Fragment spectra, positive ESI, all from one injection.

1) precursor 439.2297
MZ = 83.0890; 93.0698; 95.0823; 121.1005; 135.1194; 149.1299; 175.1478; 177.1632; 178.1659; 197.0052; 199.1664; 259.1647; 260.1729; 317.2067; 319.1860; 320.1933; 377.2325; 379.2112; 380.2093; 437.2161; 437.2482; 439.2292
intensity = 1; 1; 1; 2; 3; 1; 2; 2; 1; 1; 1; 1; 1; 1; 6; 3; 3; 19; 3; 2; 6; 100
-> C21H36NaO8+; most likely C21H36O8 as [M+Na]+. No structure assigned. Class: Carboxylic acids and derivatives. Estimated probability 0.95. Retention time: 340 s.
Fragment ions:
- 93.0698 C7H9+
- 121.1005 C9H13+
- 175.1478 C13H19+
- 177.1632 C13H21+
- 197.0052 C6H6NaO6+
- 317.2067 C18H30NaO3+
- 319.1860 C17H28NaO4+
- 379.2112 C21H31O6+ loss of H5NaO2
- 439.2292 C21H36NaO8+ (precursor)

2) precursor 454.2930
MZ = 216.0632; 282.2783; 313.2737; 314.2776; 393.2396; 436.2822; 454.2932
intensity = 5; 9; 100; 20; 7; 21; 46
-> LPE 16:0, C21H44NO7P, [M+H]+; lysophosphatidylethanolamine by its class-specific fragments. The spectrum gives chain length, not branching or attachment site. Retention time: 348 s.
Fragment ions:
- 216.0632 C5H15NO6P+
- 282.2783 C18H36NO+
- 313.2737 C19H37O3+
- 393.2396 C19H38O6P+ loss of C2H7NO
- 436.2822 C21H43NO6P+ loss of H2O
- 454.2932 C21H45NO7P+ (precursor)

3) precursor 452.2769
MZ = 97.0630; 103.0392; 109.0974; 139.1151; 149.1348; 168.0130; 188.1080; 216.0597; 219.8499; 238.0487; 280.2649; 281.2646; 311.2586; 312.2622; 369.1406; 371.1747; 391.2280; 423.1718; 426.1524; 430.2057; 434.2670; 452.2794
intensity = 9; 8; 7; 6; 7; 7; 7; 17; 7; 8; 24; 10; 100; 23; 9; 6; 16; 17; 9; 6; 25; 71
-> [M+H]+ of LPE 16:1, C21H42NO7P (rule-based lipid annotation). The chain is known only by its carbons and double bonds. Retention time: 326 s.
Fragment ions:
- 103.0392 C4H7O3+
- 311.2586 C19H35O3+
- 434.2670 C21H41NO6P+ loss of H2O
- 452.2794 C21H43NO7P+ (precursor)

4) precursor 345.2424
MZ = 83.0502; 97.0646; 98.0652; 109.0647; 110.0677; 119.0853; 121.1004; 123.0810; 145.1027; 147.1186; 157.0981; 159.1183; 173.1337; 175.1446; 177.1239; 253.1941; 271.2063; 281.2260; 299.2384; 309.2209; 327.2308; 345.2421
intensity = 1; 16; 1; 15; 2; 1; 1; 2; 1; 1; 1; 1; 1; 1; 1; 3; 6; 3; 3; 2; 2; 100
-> Composition C22H33O3+; not identified further. Class: Steroids and steroid derivatives. Estimated probability 1.00. Retention time: 316 s.
Fragment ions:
- 97.0646 C6H9O+
- 109.0647 C7H9O+
- 119.0853 C9H11+
- 121.1004 C9H13+
- 123.0810 C8H11O+
- 253.1941 C19H25+ loss of C3H8O3
- 271.2063 C19H27O+ loss of C3H6O2
- 281.2260 C21H29+ loss of CH2O2 + H2O
- 309.2209 C22H29O+ loss of 2 H2O
- 327.2308 C22H31O2+ loss of H2O
- 345.2421 C22H33O3+ (precursor)

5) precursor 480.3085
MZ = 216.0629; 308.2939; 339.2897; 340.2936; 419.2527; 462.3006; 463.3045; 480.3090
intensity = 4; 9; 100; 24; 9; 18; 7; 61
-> Level 3: LPE 18:1 | C23H46NO7P | [M+H]+. Double-bond position and branching are not determined. Retention time: 355 s.
Fragment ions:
- 216.0629 C5H15NO6P+
- 308.2939 C20H38NO+
- 339.2897 C21H39O3+
- 419.2527 C21H40O6P+ loss of C2H7NO
- 480.3090 C23H47NO7P+ (precursor)

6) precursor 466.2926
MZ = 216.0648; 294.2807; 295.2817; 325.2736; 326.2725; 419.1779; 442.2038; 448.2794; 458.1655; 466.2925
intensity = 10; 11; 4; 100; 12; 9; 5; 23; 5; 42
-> Fragments are those of a lysophosphatidylethanolamine. Mass fits LPE 17:1, C22H44NO7P, as [M+H]+. Retention time: 342 s.
Fragment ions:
- 325.2736 C20H37O3+
- 448.2794 C22H43NO6P+ loss of H2O

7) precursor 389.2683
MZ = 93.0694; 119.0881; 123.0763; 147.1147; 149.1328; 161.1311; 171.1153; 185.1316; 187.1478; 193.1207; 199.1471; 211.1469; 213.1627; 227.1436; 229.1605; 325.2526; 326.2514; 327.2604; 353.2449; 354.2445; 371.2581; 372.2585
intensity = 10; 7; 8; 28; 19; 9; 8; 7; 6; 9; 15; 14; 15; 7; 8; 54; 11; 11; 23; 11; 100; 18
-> Composition C24H37O4+; not identified further. Class: Steroids and steroid derivatives. Estimated probability 1.00. Retention time: 306 s.
Fragment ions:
- 93.0694 C7H9+
- 149.1328 C11H17+
- 161.1311 C12H17+
- 185.1316 C14H17+
- 187.1478 C14H19+
- 193.1207 C12H17O2+
- 199.1471 C15H19+
- 211.1469 C16H19+
- 213.1627 C16H21+
- 227.1436 C16H19O+
- 325.2526 C23H33O+ loss of CH2O2 + H2O
- 353.2449 C24H33O2+ loss of 2 H2O
- 371.2581 C24H35O3+ loss of H2O

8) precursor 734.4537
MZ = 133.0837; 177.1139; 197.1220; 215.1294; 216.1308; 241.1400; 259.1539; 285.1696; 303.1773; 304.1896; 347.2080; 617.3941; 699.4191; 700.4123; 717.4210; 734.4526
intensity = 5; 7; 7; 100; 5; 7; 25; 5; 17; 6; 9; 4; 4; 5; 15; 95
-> Composition C33H68NO16+; not identified further. Estimated probability 0.95. Retention time: 238 s.
Fragment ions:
- 215.1294 C14H17NO+•
- 259.1539 C13H23O5+
- 285.1696 C15H25O5+
- 304.1896 C18H26NO3+
- 699.4191 C33H63O15+ loss of H2O + NH3
- 700.4123 C32H62NO15+ loss of CH6O
- 717.4210 C33H65O16+ loss of NH3
- 734.4526 C33H68NO16+ (precursor)

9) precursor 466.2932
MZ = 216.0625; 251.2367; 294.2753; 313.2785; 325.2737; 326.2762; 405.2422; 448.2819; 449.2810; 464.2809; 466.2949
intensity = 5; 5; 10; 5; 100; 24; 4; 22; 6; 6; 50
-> [M+H]+ of LPE 17:1, C22H44NO7P (rule-based lipid annotation). Double-bond position and branching are not determined. Retention time: 343 s.
Fragment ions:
- 216.0625 C5H15NO6P+
- 251.2367 C17H31O+
- 325.2737 C20H37O3+
- 448.2819 C22H43NO6P+ loss of H2O
- 466.2949 C22H45NO7P+ (precursor)

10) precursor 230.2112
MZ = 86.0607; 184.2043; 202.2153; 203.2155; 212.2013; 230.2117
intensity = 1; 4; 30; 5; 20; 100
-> C13H28NO2+; most likely C13H27NO2 as [M+H]+. No structure assigned. Estimated probability 0.98. Retention time: 308 s.
Fragment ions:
- 86.0607 C4H8NO+
- 202.2153 C12H28NO+ loss of CO
- 212.2013 C13H26NO+ loss of H2O
- 230.2117 C13H28NO2+ (precursor)

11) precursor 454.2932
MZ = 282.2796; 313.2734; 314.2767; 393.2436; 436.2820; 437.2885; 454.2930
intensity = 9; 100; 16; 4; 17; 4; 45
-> [M+H]+ of LPE 16:0, C21H44NO7P (rule-based lipid annotation). Retention time: 346 s.
Fragment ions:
- 282.2796 C18H36NO+
- 313.2734 C19H37O3+
- 436.2820 C21H43NO6P+ loss of H2O
- 454.2930 C21H45NO7P+ (precursor)

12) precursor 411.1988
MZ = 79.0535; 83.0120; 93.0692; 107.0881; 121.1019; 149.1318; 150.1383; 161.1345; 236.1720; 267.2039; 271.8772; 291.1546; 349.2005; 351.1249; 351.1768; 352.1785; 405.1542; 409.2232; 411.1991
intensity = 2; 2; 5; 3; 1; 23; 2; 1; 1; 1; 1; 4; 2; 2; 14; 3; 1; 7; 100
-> C19H32NaO8+; most likely C19H32O8 as [M+Na]+. No structure assigned. Class: Carboxylic acids and derivatives. Estimated probability 0.95. Retention time: 312 s.
Fragment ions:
- 79.0535 C6H7+
- 83.0120 C4H3O2+
- 93.0692 C7H9+
- 121.1019 C9H13+
- 149.1318 C11H17+
- 291.1546 C15H24NaO4+
- 351.1768 C17H28NaO6+ loss of C2H4O2
- 411.1991 C19H32NaO8+ (precursor)

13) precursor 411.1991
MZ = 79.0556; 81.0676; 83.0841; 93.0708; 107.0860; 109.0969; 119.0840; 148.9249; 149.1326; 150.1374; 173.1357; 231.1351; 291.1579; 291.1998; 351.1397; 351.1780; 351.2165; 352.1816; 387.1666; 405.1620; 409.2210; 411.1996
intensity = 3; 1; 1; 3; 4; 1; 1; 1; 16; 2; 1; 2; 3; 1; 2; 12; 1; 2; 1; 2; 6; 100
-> C19H32NaO8+; most likely C19H32O8 as [M+Na]+. No structure assigned. Class: Carboxylic acids and derivatives. Estimated probability 0.94. Retention time: 313 s.
Fragment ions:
- 107.0860 C8H11+
- 149.1326 C11H17+
- 231.1351 C13H20NaO2+
- 351.1397 C16H24NaO7+ loss of C3H8O
- 351.1780 C17H28NaO6+ loss of C2H4O2
- 411.1996 C19H32NaO8+ (precursor)

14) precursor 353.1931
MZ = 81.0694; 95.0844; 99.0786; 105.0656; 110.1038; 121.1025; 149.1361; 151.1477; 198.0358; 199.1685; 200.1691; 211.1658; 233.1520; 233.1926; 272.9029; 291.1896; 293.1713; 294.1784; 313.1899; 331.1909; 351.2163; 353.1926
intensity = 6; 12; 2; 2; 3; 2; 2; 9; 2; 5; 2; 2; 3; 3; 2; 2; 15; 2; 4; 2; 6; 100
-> C17H30NaO6+; most likely C17H30O6 as [M+Na]+. No structure assigned. Estimated probability 0.94. Retention time: 333 s.
Chance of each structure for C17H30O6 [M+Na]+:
- (3,7-diacetyloxy-2,8-dimethylnonan-5-yl) acetate, CC(=O)OC(CC(OC(C)=O)C(C)C)CC(OC(C)=O)C(C)C (0.11)
- 2,2-bis(acetyloxymethyl)nonyl acetate, CCCCCCCC(COC(C)=O)(COC(C)=O)COC(C)=O (0.11)
- something else (0.78)
Fragment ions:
- 81.0694 C6H9+
- 95.0844 C7H11+
- 151.1477 C11H19+
- 199.1685 C12H23O2+
- 211.1658 C11H24NaO2+
- 293.1713 C15H26NaO4+ loss of C2H4O2
- 353.1926 C17H30NaO6+ (precursor)

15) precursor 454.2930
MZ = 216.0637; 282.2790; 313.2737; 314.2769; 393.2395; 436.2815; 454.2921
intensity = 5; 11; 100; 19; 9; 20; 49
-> [M+H]+ of LPE 16:0, C21H44NO7P (rule-based lipid annotation). The spectrum gives chain length, not branching or attachment site. Retention time: 347 s.
Fragment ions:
- 282.2790 C18H36NO+
- 313.2737 C19H37O3+
- 393.2395 C19H38O6P+ loss of C2H7NO
- 436.2815 C21H43NO6P+ loss of H2O
- 454.2921 C21H45NO7P+ (precursor)

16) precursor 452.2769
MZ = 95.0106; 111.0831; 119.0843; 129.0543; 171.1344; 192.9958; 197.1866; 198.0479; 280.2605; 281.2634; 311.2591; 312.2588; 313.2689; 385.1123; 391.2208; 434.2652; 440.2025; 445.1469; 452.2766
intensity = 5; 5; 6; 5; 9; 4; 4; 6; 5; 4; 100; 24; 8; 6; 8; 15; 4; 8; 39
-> [M+H]+ of LPE 16:1, C21H42NO7P (rule-based lipid annotation). Retention time: 326 s.
Fragment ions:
- 119.0843 C9H11+
- 129.0543 C6H9O3+
- 311.2591 C19H35O3+
- 434.2652 C21H41NO6P+ loss of H2O
- 452.2766 C21H43NO7P+ (precursor)

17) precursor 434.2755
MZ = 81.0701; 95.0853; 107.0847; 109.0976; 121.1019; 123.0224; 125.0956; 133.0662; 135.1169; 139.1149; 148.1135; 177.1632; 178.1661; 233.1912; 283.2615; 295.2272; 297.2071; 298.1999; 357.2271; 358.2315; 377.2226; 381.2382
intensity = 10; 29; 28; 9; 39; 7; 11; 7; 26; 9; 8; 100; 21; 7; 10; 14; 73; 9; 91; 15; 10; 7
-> C21H40NO8+; most likely C21H36O8 as [M+NH4]+. No structure assigned. Class: Carboxylic acids and derivatives. Estimated probability 0.93. Retention time: 341 s.
Chance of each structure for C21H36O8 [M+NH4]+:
- [7-acetyloxy-4,4-bis(3-acetyloxypropyl)heptyl] acetate, CC(=O)OCCCC(CCCOC(C)=O)(CCCOC(C)=O)CCCOC(C)=O (0.07)
- [(2S,3S,4R)-2,3,4-triacetyloxytridecyl] acetate, CCCCCCCCCC(OC(C)=O)C(OC(C)=O)C(COC(C)=O)OC(C)=O (0.05)
- something else (0.88)
Fragment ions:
- 81.0701 C6H9+
- 95.0853 C7H11+
- 107.0847 C8H11+
- 121.1019 C9H13+
- 125.0956 C8H13O+
- 135.1169 C10H15+
- 177.1632 C13H21+
- 283.2615 C18H35O2+
- 295.2272 C18H31O3+
- 297.2071 C17H29O4+
- 298.1999 C16H28NO4+
- 357.2271 C19H33O6+ loss of C2H7NO2

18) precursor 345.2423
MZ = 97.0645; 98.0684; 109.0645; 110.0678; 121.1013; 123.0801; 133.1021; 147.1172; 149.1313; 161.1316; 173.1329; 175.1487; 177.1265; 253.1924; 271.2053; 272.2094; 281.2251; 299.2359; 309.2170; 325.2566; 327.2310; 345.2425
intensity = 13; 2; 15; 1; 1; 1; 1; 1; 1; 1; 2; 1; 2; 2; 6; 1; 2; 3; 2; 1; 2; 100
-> Composition C22H33O3+; not identified further. Class: Steroids and steroid derivatives. Estimated probability 1.00. Retention time: 317 s.
Fragment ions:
- 97.0645 C6H9O+
- 109.0645 C7H9O+
- 121.1013 C9H13+
- 123.0801 C8H11O+
- 147.1172 C11H15+
- 149.1313 C11H17+
- 161.1316 C12H17+
- 173.1329 C13H17+
- 175.1487 C13H19+
- 177.1265 C12H17O+
- 271.2053 C19H27O+ loss of C3H6O2
- 281.2251 C21H29+ loss of CH2O2 + H2O
- 299.2359 C21H31O+ loss of CH2O2
- 327.2310 C22H31O2+ loss of H2O
- 345.2425 C22H33O3+ (precursor)

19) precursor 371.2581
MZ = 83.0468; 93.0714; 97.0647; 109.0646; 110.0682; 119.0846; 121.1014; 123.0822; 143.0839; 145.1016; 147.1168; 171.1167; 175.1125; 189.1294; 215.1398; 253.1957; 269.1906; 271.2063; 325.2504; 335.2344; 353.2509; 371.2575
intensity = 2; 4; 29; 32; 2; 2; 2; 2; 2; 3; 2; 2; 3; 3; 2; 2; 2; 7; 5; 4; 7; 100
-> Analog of progesterone (CC(=O)C1CCC2C3CCC4=CC(=O)CCC4(C)C3CCC12C); mass difference +56.0262, +C3H4O. So [M+H]+ of C24H34O3. The link is tentative. Retention time: 348 s.
Fragment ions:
- 97.0647 C6H9O+
- 109.0646 C7H9O+
- 119.0846 C9H11+
- 121.1014 C9H13+
- 145.1016 C11H13+
- 147.1168 C11H15+
- 171.1167 C13H15+
- 175.1125 C12H15O+
- 269.1906 C19H25O+
- 335.2344 C24H31O+ loss of 2 H2O
- 371.2575 C24H35O3+ (precursor)

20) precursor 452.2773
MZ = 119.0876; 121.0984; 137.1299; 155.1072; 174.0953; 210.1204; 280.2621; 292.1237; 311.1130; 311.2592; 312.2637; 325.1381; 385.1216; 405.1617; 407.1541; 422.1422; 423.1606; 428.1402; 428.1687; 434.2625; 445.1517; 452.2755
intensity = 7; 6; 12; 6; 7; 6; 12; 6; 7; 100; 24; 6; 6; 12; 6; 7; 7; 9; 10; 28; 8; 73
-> Lipid: LPE 16:1 (C21H42NO7P, [M+H]+). The chain is known only by its carbons and double bonds. Retention time: 324 s.
Fragment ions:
- 155.1072 C9H15O2+
- 280.2621 C18H34NO+
- 311.2592 C19H35O3+
- 452.2755 C21H43NO7P+ (precursor)

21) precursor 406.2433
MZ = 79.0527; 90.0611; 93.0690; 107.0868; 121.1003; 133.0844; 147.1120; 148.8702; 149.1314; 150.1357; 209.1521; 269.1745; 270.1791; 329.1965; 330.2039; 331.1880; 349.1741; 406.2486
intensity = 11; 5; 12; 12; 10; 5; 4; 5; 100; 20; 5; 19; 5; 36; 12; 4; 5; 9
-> C19H36NO8+; most likely C19H32O8 as [M+NH4]+. No structure assigned. Class: Carboxylic acids and derivatives. Estimated probability 0.95. Retention time: 313 s.
Fragment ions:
- 93.0690 C7H9+
- 121.1003 C9H13+
- 149.1314 C11H17+
- 209.1521 C13H21O2+
- 269.1745 C15H25O4+
- 329.1965 C17H29O6+ loss of C2H7NO2

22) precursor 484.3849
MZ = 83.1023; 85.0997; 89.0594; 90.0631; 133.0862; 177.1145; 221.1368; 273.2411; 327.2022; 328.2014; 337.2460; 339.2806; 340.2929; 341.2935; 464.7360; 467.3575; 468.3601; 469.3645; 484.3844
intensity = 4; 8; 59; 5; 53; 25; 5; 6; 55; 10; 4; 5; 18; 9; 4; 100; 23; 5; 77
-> Composition C24H54NO8+; not identified further. Class: Organooxygen compounds. Estimated probability 0.99. Retention time: 351 s.
Fragment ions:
- 89.0594 C4H9O2+
- 133.0862 C6H13O3+
- 177.1145 C11H15NO+•
- 221.1368 C10H21O5+
- 327.2022 C14H31O8+
- 467.3575 C24H51O8+ loss of NH3
- 484.3844 C24H54NO8+ (precursor)

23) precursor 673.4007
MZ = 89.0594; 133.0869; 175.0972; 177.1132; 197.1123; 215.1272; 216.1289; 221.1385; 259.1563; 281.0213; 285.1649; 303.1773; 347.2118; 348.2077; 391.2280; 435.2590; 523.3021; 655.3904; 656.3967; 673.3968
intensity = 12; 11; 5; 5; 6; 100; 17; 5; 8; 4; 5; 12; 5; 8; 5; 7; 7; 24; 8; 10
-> C31H61O15+; most likely C31H60O15 as [M+H]+. No structure assigned. Estimated probability 0.94. Retention time: 236 s.
Chance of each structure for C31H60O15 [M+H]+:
- O=C(O)CCCCCCCC(=O)OCCOCCOCCOCCOCCOCCOCCOCCOCCOCCOCCO (in silico) (0.22)
- something else (0.78)
Fragment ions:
- 89.0594 C4H9O2+
- 175.0972 C8H15O4+
- 215.1272 C11H19O4+
- 221.1385 C10H21O5+
- 285.1649 C22H21+
- 435.2590 C21H39O9+
- 655.3904 C31H59O14+ loss of H2O
- 673.3968 C31H61O15+ (precursor)

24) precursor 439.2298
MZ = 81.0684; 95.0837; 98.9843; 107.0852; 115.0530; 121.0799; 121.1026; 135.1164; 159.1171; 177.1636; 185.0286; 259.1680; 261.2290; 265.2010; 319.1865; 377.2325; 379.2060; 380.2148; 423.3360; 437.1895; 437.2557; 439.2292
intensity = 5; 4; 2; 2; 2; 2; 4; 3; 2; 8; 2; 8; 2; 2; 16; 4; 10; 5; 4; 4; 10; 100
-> C21H36NaO8+; most likely C21H36O8 as [M+Na]+. No structure assigned. Class: Carboxylic acids and derivatives. Estimated probability 0.93. Retention time: 342 s.
Fragment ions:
- 107.0852 C8H11+
- 115.0530 C9H7+
- 135.1164 C10H15+
- 159.1171 C12H15+
- 177.1636 C13H21+
- 185.0286 C4H9O8+
- 259.1680 C15H24NaO2+
- 265.2010 C13H29O5+
- 319.1865 C17H28NaO4+
- 439.2292 C21H36NaO8+ (precursor)

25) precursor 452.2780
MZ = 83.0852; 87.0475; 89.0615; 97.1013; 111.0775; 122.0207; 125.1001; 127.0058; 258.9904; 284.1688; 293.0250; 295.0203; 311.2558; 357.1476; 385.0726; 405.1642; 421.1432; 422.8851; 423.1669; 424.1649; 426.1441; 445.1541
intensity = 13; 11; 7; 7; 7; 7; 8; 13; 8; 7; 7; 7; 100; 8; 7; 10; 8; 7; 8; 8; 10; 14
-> [M+H]+ of LPE 16:1, C21H42NO7P (rule-based lipid annotation). Double-bond position and branching are not determined. Retention time: 319 s.
Fragment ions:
- 83.0852 C6H11+
- 97.1013 C7H13+
- 311.2558 C19H35O3+

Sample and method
Source: Homo sapiens
Mass spectrometer: maXis impact HD
Material: stool (fecal swab)
Extract: 90% ethanol-water
Method: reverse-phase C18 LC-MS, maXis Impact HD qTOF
Dataset: American Gut Phase 1 - Metabolomics
